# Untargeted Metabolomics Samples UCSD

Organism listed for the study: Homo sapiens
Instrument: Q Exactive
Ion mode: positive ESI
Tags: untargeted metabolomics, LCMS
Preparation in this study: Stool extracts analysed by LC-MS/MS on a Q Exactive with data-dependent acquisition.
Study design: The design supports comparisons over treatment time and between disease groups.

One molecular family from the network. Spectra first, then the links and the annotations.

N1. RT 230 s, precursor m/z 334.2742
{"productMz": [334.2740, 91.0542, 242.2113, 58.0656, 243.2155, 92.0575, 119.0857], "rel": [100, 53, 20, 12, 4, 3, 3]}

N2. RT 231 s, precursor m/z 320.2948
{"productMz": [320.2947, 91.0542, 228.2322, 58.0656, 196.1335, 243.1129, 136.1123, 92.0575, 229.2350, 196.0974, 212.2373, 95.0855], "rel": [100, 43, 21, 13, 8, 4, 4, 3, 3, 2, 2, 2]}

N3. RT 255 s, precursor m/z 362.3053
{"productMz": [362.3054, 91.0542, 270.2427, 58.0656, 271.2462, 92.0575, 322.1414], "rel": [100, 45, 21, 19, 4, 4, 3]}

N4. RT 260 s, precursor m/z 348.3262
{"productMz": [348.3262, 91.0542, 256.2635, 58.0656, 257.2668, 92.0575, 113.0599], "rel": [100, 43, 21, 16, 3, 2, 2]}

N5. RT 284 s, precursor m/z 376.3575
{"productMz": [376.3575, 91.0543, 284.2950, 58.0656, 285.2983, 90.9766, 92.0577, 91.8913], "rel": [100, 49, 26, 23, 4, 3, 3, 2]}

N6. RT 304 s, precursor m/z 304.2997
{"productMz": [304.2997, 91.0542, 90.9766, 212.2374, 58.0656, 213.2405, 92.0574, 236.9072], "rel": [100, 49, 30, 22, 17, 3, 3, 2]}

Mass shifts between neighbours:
N6 to N5: +72.0577, +C4H8O
N6 to N4: +44.0265, +C2H4O
N6 to N3: +58.0056, +C2H2O2
N2 to N5: +56.0627, +C4H8
N1 to N3: +28.0311, +C2H4

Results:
N6: [M]+ of C21H38N: Benzododecinium, CCCCCCCCCCCC[N+](C)(C)Cc1ccccc1, or an isomer much like it.
N5: Ion C25H46NO+, likely [M]+ of C25H46NO; structure open. Confidence 0.97.
N4: The ion is C23H42NO+.
N3: The ion is C23H40NO2+.
N2: Ion C21H38NO+, likely [M]+ of C21H38NO; structure open.
N1: Ion C21H36NO2+, likely [M]+ of C21H36NO2; structure open.
